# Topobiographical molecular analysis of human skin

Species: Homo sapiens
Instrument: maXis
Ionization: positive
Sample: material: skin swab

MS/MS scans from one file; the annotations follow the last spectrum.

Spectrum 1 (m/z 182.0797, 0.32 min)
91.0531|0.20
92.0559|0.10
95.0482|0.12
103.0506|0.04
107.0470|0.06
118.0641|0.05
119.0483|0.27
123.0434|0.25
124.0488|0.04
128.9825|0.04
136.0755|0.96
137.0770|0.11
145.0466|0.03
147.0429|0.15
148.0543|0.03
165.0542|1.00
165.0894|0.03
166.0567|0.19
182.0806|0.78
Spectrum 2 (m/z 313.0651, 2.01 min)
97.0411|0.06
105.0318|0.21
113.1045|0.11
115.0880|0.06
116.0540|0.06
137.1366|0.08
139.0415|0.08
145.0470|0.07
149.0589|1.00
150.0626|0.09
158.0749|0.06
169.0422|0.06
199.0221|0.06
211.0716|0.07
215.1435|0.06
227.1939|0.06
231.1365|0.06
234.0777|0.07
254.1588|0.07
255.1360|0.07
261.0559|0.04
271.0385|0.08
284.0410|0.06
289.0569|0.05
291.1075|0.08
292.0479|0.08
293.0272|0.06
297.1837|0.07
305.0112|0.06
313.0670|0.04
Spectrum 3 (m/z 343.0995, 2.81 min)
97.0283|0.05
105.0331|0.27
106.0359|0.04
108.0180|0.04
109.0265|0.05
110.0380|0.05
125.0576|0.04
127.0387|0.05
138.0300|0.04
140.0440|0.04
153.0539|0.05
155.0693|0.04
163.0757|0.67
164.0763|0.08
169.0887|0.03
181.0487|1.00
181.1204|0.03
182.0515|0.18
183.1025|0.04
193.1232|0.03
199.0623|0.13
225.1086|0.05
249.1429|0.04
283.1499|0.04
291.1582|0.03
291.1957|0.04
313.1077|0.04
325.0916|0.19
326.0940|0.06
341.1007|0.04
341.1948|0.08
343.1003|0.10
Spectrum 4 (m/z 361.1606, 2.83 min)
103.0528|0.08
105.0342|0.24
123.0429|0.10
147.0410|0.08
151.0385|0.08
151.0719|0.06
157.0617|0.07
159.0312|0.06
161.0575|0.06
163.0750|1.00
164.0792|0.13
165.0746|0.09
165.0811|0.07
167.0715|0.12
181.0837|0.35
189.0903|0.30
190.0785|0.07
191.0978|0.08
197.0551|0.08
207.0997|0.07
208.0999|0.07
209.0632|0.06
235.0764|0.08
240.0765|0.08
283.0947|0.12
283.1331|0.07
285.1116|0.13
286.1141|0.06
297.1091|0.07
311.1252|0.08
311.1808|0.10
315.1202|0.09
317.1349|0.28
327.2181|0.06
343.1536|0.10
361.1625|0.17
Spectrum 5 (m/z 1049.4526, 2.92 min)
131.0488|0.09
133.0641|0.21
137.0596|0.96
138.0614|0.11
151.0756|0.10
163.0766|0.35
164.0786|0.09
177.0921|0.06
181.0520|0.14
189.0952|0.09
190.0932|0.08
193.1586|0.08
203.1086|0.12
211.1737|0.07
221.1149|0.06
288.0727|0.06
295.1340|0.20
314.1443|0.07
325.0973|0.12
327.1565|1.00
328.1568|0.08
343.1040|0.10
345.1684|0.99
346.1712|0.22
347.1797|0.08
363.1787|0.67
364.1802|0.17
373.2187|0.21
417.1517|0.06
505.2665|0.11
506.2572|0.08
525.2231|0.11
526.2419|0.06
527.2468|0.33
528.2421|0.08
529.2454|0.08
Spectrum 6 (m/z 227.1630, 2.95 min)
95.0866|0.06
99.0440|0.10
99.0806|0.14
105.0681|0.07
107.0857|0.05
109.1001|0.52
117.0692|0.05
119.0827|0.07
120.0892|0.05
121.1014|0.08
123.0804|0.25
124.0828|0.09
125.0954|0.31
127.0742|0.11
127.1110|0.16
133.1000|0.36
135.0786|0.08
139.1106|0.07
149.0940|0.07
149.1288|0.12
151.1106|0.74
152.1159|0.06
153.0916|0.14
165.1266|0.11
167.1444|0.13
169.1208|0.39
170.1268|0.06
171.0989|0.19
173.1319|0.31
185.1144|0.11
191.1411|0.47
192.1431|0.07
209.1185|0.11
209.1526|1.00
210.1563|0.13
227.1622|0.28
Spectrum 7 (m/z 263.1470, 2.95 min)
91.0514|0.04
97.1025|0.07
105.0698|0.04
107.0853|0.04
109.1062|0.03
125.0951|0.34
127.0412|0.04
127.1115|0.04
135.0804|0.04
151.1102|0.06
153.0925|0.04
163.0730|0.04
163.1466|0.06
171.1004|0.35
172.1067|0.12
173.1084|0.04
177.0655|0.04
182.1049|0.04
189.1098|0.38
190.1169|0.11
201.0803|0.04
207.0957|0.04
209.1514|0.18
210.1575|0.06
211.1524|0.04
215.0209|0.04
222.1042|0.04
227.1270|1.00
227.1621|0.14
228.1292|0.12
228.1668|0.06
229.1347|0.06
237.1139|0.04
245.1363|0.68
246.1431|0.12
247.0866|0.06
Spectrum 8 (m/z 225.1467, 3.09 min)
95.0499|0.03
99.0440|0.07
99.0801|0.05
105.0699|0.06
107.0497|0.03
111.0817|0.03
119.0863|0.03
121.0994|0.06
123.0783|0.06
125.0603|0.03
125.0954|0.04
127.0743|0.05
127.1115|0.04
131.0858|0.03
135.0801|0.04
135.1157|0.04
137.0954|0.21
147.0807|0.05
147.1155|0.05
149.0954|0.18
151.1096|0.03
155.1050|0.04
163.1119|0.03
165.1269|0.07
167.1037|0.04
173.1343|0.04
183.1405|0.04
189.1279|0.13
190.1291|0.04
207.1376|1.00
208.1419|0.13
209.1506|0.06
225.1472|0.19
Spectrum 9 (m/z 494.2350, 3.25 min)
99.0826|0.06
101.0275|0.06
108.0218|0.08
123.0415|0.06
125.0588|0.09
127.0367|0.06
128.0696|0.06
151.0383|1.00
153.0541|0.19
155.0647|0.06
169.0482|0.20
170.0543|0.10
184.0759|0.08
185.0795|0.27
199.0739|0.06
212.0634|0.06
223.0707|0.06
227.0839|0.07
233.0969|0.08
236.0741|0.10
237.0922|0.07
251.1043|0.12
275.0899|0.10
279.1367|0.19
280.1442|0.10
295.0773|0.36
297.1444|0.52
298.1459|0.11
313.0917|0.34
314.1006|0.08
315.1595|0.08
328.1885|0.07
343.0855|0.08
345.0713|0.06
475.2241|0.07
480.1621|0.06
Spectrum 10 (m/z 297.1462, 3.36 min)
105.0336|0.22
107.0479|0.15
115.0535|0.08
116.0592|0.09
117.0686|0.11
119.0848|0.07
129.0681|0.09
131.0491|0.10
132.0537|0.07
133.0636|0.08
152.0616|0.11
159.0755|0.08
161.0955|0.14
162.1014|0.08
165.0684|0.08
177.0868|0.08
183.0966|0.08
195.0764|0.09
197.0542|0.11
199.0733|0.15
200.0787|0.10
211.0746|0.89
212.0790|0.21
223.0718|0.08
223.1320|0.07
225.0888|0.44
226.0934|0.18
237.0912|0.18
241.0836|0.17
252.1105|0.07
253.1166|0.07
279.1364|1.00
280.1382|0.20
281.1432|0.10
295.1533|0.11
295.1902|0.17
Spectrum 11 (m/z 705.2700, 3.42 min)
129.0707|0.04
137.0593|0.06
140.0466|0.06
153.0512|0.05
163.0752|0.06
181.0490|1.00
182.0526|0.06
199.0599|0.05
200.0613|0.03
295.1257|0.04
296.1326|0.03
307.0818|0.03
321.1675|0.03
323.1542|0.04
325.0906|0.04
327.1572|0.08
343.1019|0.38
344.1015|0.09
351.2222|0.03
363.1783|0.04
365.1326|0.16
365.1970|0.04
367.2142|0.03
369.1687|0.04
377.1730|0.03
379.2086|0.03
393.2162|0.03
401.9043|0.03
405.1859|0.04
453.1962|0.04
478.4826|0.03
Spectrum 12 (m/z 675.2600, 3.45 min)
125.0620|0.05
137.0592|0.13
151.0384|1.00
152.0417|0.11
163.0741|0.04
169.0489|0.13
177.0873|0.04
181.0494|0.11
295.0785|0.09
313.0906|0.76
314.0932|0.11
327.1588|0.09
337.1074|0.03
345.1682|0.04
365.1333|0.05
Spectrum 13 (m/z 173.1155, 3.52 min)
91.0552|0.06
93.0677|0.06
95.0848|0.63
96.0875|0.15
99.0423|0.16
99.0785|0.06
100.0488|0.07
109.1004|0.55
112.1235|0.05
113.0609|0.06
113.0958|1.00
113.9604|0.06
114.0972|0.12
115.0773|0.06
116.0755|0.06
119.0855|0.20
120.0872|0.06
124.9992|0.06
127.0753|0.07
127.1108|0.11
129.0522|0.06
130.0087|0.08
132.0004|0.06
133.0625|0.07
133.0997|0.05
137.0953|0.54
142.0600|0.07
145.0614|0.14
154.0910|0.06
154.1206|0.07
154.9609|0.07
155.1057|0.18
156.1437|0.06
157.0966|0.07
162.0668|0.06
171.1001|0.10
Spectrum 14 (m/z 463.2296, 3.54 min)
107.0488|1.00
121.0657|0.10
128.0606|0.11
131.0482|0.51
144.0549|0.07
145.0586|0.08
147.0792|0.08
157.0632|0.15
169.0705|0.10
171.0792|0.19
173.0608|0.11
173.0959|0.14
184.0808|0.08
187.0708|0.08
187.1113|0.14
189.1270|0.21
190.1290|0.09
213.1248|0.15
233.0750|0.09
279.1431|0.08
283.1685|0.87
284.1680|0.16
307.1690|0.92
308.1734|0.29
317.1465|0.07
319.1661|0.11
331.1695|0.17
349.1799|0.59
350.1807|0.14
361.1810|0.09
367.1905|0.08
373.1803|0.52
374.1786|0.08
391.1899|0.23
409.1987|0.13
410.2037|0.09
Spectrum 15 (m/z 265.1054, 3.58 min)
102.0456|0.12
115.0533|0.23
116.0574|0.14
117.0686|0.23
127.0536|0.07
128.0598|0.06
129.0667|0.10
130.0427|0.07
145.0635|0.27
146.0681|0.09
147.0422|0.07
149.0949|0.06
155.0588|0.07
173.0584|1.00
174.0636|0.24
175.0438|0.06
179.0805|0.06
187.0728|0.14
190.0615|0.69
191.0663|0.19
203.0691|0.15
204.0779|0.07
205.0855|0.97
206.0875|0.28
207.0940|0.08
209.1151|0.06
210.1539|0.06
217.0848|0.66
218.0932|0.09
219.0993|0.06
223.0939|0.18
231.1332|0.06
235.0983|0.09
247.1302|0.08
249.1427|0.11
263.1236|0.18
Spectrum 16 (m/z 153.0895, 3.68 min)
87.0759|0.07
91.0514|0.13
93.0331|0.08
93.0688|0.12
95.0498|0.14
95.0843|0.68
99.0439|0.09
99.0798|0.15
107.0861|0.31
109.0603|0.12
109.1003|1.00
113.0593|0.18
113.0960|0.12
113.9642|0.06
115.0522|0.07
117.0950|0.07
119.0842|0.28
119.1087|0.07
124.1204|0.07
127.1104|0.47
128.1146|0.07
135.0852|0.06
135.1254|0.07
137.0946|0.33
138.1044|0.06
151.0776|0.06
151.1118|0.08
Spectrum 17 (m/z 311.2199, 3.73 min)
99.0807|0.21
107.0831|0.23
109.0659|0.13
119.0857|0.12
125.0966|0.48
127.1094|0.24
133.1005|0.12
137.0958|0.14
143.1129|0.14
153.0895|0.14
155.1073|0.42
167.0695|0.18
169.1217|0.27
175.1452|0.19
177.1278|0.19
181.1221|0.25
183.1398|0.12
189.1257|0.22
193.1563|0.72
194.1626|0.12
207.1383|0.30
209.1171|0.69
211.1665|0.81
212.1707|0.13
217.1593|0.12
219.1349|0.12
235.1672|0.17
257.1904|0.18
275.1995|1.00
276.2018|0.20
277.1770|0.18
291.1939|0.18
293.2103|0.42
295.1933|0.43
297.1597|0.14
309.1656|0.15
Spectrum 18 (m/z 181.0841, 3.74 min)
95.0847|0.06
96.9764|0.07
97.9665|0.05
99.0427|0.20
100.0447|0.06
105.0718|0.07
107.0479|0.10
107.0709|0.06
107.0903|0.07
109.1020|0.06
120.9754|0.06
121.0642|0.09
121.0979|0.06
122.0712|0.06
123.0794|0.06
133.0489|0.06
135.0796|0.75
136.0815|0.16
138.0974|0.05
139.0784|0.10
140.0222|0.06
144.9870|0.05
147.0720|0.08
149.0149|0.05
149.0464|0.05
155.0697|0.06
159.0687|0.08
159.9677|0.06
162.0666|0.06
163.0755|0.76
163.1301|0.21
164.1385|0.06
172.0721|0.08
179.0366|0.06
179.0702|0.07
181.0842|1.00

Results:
1 (182.0797): C9H11NO3, seen as [M+H]+; assigned to Tyrosine, NC(Cc1ccc(O)cc1)C(=O)O. Class: Carboxylic acids and derivatives.
Chance of each structure for C9H11NO3 [M+H]+: 91% Tyrosine, NC(Cc1ccc(O)cc1)C(=O)O | 9% not listed
Peak formulas, by exact mass: 91.0531 C7H7+ benzyl/tropylium | 95.0482 C6H7O+ (*c1ccc(O)cc1) | 107.0470 C7H7O+ hydroxybenzyl | 118.0641 C8H8N+ (CH2O2 + H2O lost) | 119.0483 C8H7O+ (CH5NO2 lost) | 123.0434 C7H7O2+ (C2H5NO lost) | 136.0755 C8H10NO+ tyrosine immonium | 147.0429 C9H7O2+ (H2O + NH3 lost) | 165.0542 C9H9O3+ (NH3 lost)
2 (313.0651): Ion formula C15H14NaO6+; adduct and structure open. Another ion of the same compound would help confirm this.
Peak formulas, by exact mass: 149.0589 C9H9O2+ | 211.0716 C12H12NaO2+ | 313.0670 C15H14NaO6+ precursor
3 (343.0995): Ion formula C15H19O9+; adduct and structure open. Confidence 0.99.
Peak formulas, by exact mass: 97.0283 C5H5O2+ | 105.0331 C7H5O+ | 109.0265 C6H5O2+ | 125.0576 C7H9O2+ | 127.0387 C6H7O3+ | 153.0539 C8H9O3+ | 163.0757 C10H11O2+ | 181.0487 C9H9O4+ | 183.1025 C10H15O3+ | 225.1086 C12H17O4+ | 325.0916 C15H17O8+ (H2O lost) | 343.1003 C15H19O9+ precursor
4 (361.1606): Ion formula C20H25O6+; adduct and structure open. Confidence 0.99.
Peak formulas, by exact mass: 103.0528 C8H7+ | 105.0342 C7H5O+ | 123.0429 C7H7O2+ | 151.0385 C8H7O3+ | 161.0575 C10H9O2+ | 163.0750 C10H11O2+ | 165.0746 C6H13O5+ | 181.0837 C10H13O3+ | 189.0903 C12H13O2+ | 207.0997 C12H15O3+ | 283.0947 C17H15O4+ (C3H10O2 lost) | 283.1331 C18H19O3+ (C2H6O3 lost) | 285.1116 C17H17O4+ (C3H8O2 lost) | 297.1091 C18H17O4+ (C2H8O2 lost) | 311.1252 C19H19O4+ (CH6O2 lost) | 315.1202 C18H19O5+ (C2H6O lost) | 317.1349 C18H21O5+ (C2H4O lost) | 343.1536 C20H23O5+ (H2O lost) | 361.1625 C20H25O6+ precursor
5 (1049.4526): Ion formula C52H73O22+; adduct and structure open. Confidence 0.97.
Chance of each structure for C26H36O11 [2M+H]+: 30% Secoisolariciresinol monoglucoside, COc1cc(CC(CO)C(COC2OC(CO)C(O)C(O)C2O)Cc2ccc(O)c(OC)c2)ccc1O | 5% COc1cc(CC(CO)C(CO)Cc2ccc(OC3OC(CO)C(O)C(O)C3O)c(OC)c2)ccc1O | 65% not listed
Peak formulas, by exact mass: 131.0488 C9H7O+ | 133.0641 C9H9O+ | 137.0596 C8H9O2+ | 151.0756 C9H11O2+ | 177.0921 C11H13O2+ | 193.1586 C13H21O+ | 221.1149 C13H17O3+ | 327.1565 C20H23O4+ | 343.1040 C15H19O9+ | 345.1684 C20H25O5+ | 363.1787 C20H27O6+ | 373.2187 C19H33O7+ | 417.1517 C22H25O8+
6 (227.1630): C13H23O3+; most likely C13H22O3 as [M+H]+. No structure assigned.
Peak formulas, by exact mass: 95.0866 C7H11+ | 99.0440 C5H7O2+ | 99.0806 C6H11O+ | 105.0681 C8H9+ | 107.0857 C8H11+ | 109.1001 C8H13+ | 117.0692 C9H9+ | 121.1014 C9H13+ | 123.0804 C8H11O+ | 125.0954 C8H13O+ | 127.0742 C7H11O2+ | 127.1110 C8H15O+ | 133.1000 C10H13+ (C3H10O3 lost) | 139.1106 C9H15O+ (C4H8O2 lost) | 149.0940 C10H13O+ (C3H10O2 lost) | 151.1106 C10H15O+ (C3H8O2 lost) | 153.0916 C9H13O2+ (C4H10O lost) | 165.1266 C11H17O+ (C2H6O2 lost) | 169.1208 C10H17O2+ (C3H6O lost) | 171.0989 C9H15O3+ (C4H8 lost) | 173.1319 C13H17+ (3 H2O lost) | 185.1144 C10H17O3+ (C3H6 lost) | 191.1411 C13H19O+ (2 H2O lost) | 209.1526 C13H21O2+ (H2O lost) | 227.1622 C13H23O3+ precursor
7 (263.1470): C12H23O6+; most likely C12H22O6 as [M+H]+. No structure assigned. Class: Hydroxy acids and derivatives. Confidence 0.95.
Peak formulas, by exact mass: 97.1025 C7H13+ | 105.0698 C8H9+ | 125.0951 C8H13O+ | 135.0804 C9H11O+ | 151.1102 C10H15O+ | 163.0730 C10H11O2+ | 171.1004 C9H15O3+ (C3H8O3 lost) | 189.1098 C9H17O4+ (C3H6O2 lost) | 227.1270 C12H19O4+ (2 H2O lost) | 245.1363 C12H21O5+ (H2O lost)
8 (225.1467): C13H21O3+; most likely C13H20O3 as [M+H]+. No structure assigned. Confidence 0.93.
Peak formulas, by exact mass: 99.0440 C5H7O2+ | 99.0801 C6H11O+ | 105.0699 C8H9+ | 121.0994 C9H13+ | 123.0783 C8H11O+ | 127.0743 C7H11O2+ (C6H10O lost) | 127.1115 C8H15O+ (C5H6O2 lost) | 137.0954 C9H13O+ (C4H8O2 lost) | 147.0807 C10H11O+ (C3H10O2 lost) | 147.1155 C11H15+ (C2H6O3 lost) | 149.0954 C10H13O+ (C3H8O2 lost) | 155.1050 C9H15O2+ (C4H6O lost) | 165.1269 C11H17O+ (C2H4O2 lost) | 189.1279 C13H17O+ (2 H2O lost) | 207.1376 C13H19O2+ (H2O lost) | 225.1472 C13H21O3+ precursor
9 (494.2350): C25H36NO9+; most likely C25H32O9 as [M+NH4]+. No structure assigned. Confidence 0.93.
Peak formulas, by exact mass: 123.0415 C7H7O2+ | 125.0588 C7H9O2+ | 127.0367 C6H7O3+ | 151.0383 C8H7O3+ | 153.0541 C8H9O3+ | 169.0482 C8H9O4+ | 184.0759 C12H10NO+ | 185.0795 C9H13O4+ | 199.0739 C13H11O2+ | 227.0839 C18H11+ | 233.0969 C17H13O+ | 236.0741 C8H14NO7+ | 237.0922 C16H13O2+ | 251.1043 C17H15O2+ | 275.0899 C15H15O5+ | 295.0773 C14H15O7+ | 297.1444 C19H21O3+ | 313.0917 C14H17O8+ | 328.1885 C20H26NO3+
10 (297.1462): C19H21O3+; most likely C19H20O3 as [M+H]+. No structure assigned. Confidence 0.93.
Chance of each structure for C19H20O3 [M+H]+: 11% Acerogenin L, O=C1CCCCc2ccc(cc2)Oc2cc(ccc2O)CC1 | 5% Oc1ccc2cc1Oc1ccc(cc1)CCC(O)CCC=C2 (in silico) | 84% not listed
Peak formulas, by exact mass: 105.0336 C7H5O+ | 107.0479 C7H7O+ | 115.0535 C9H7+ | 117.0686 C9H9+ | 119.0848 C9H11+ | 129.0681 C10H9+ | 131.0491 C9H7O+ | 133.0636 C9H9O+ | 161.0955 C11H13O+ | 165.0684 C13H9+ | 199.0733 C13H11O2+ (C6H10O lost) | 211.0746 C14H11O2+ (C5H10O lost) | 223.0718 C15H11O2+ (C4H10O lost) | 225.0888 C15H13O2+ (C4H8O lost) | 237.0912 C16H13O2+ (C3H8O lost) | 241.0836 C15H13O3+ (C4H8 lost) | 279.1364 C19H19O2+ (H2O lost)
11 (705.2700): C35H45O15+; most likely C35H44O15 as [M+H]+. No structure assigned. Class: Lignan glycosides. Confidence 0.94.
Chance of each structure for C35H44O15 [M+H]+: 16% COc1cc(CC(CO)C(CO)Cc2ccc(OC3OC(COC(=O)c4cc(OC)c(O)c(OC)c4)C(O)C(O)C3O)c(OC)c2)ccc1O (in silico) | 84% not listed
Peak formulas, by exact mass: 129.0707 C10H9+ | 137.0593 C8H9O2+ | 163.0752 C10H11O2+ | 181.0490 C9H9O4+ | 199.0599 C9H11O5+ | 325.0906 C15H17O8+ | 327.1572 C20H23O4+ | 343.1019 C15H19O9+ | 365.1970 C20H29O6+ | 369.1687 C22H25O5+ | 405.1859 C22H29O7+
12 (675.2600): C34H43O14+; most likely C34H42O14 as [M+H]+. No structure assigned. Class: Lignan glycosides.
Chance of each structure for C34H42O14 [M+H]+: 48% COc1cc(CC(CO)C(CO)Cc2ccc(OC3OC(COC(=O)c4ccc(O)c(OC)c4)C(O)C(O)C3O)c(OC)c2)ccc1O | 52% not listed
Peak formulas, by exact mass: 137.0592 C8H9O2+ | 151.0384 C8H7O3+ | 169.0489 C8H9O4+ | 181.0494 C9H9O4+ | 295.0785 C14H15O7+ | 313.0906 C14H17O8+ | 327.1588 C20H23O4+
13 (173.1155): Ion formula C9H17O3+; adduct and structure open.
Peak formulas, by exact mass: 91.0552 C7H7+ (C2H10O3 lost) | 93.0677 C7H9+ (C2H8O3 lost) | 95.0848 C7H11+ (C2H6O3 lost) | 99.0423 C5H7O2+ (C4H10O lost) | 99.0785 C6H11O+ (C3H6O2 lost) | 109.1004 C8H13+ (CH2O2 + H2O lost) | 113.0609 C6H9O2+ (C3H8O lost) | 113.0958 C7H13O+ (C2H4O2 lost) | 119.0855 C9H11+ (3 H2O lost) | 127.0753 C7H11O2+ (C2H6O lost) | 127.1108 C8H15O+ (CH2O2 lost) | 129.0522 C6H9O3+ (C3H8 lost) | 137.0953 C9H13O+ (2 H2O lost) | 155.1057 C9H15O2+ (H2O lost)
14 (463.2296): C25H35O8+; most likely C25H34O8 as [M+H]+. No structure assigned. Confidence 0.96.
Chance of each structure for C25H34O8 [M+H]+: 10% OCC1OC(OC(CCCCc2ccc(O)cc2)CCc2ccc(O)cc2)C(O)C(O)C1O | 90% not listed
Peak formulas, by exact mass: 107.0488 C7H7O+ | 121.0657 C8H9O+ | 131.0482 C9H7O+ | 147.0792 C10H11O+ | 157.0632 C11H9O+ | 169.0705 C5H13O6+ | 171.0792 C12H11O+ | 173.0608 C11H9O2+ | 173.0959 C12H13O+ | 187.1113 C13H15O+ | 189.1270 C13H17O+ | 213.1248 C15H17O+ | 279.1431 C12H23O7+ | 283.1685 C19H23O2+ | 319.1661 C22H23O2+ | 367.1905 C23H27O4+ (C2H8O4 lost) | 391.1899 C25H27O4+ (H8O4 lost) | 409.1987 C25H29O5+ (3 H2O lost)
15 (265.1054): Ion formula C14H17O5+; adduct and structure open.
Peak formulas, by exact mass: 115.0533 C9H7+ | 117.0686 C9H9+ | 127.0536 C10H7+ | 145.0635 C10H9O+ | 147.0422 C9H7O2+ | 149.0949 C10H13O+ | 173.0584 C11H9O2+ (C3H8O3 lost) | 187.0728 C12H11O2+ (C2H6O3 lost) | 203.0691 C12H11O3+ (C2H6O2 lost) | 205.0855 C12H13O3+ (C2H4O2 lost) | 209.1151 C12H17O3+ (C2O2 lost) | 217.0848 C13H13O3+ (CH4O2 lost) | 219.0993 C13H15O3+ (CH2O2 lost) | 223.0939 C12H15O4+ (C2H2O lost)
16 (153.0895): Ion formula C9H13O2+; adduct and structure open. Confidence 0.93.
Peak formulas, by exact mass: 93.0331 C6H5O+ (C3H8O lost) | 93.0688 C7H9+ (C2H4O2 lost) | 95.0498 C6H7O+ (C3H6O lost) | 95.0843 C7H11+ (C2H2O2 lost) | 99.0439 C5H7O2+ (C4H6 lost) | 99.0798 C6H11O+ (C3H2O lost) | 107.0861 C8H11+ (CH2O2 lost) | 109.1003 C8H13+ (CO2 lost) | 113.0593 C6H9O2+ (C3H4 lost)
17 (311.2199): Ion formula C18H31O4+; adduct and structure open.
Peak formulas, by exact mass: 99.0807 C6H11O+ | 107.0831 C8H11+ | 109.0659 C7H9O+ | 119.0857 C9H11+ | 125.0966 C8H13O+ | 127.1094 C8H15O+ | 133.1005 C10H13+ | 137.0958 C9H13O+ | 153.0895 C9H13O2+ | 155.1073 C9H15O2+ | 167.0695 C9H11O3+ | 169.1217 C10H17O2+ | 175.1452 C13H19+ | 177.1278 C12H17O+ | 181.1221 C11H17O2+ | 193.1563 C13H21O+ | 207.1383 C13H19O2+ | 209.1171 C12H17O3+ | 211.1665 C13H23O2+ | 217.1593 C15H21O+ (C3H10O3 lost) | 235.1672 C15H23O2+ (C3H8O2 lost) | 257.1904 C18H25O+ (3 H2O lost) | 275.1995 C18H27O2+ (2 H2O lost) | 277.1770 C17H25O3+ (CH6O lost) | 293.2103 C18H29O3+ (H2O lost)
18 (181.0841): Ion formula C10H13O3+; adduct and structure open. Confidence 0.97.
Peak formulas, by exact mass: 95.0847 C7H11+ (C3H2O3 lost) | 99.0427 C5H7O2+ (C5H6O lost) | 107.0479 C7H7O+ (C3H6O2 lost) | 109.1020 C8H13+ (C2O3 lost) | 121.0642 C8H9O+ (C2H4O2 lost) | 123.0794 C8H11O+ (C2H2O2 lost) | 135.0796 C9H11O+ (CH2O2 lost) | 155.0697 C8H11O3+ (C2H2 lost) | 163.0755 C10H11O2+ (H2O lost) | 181.0842 C10H13O3+ precursor
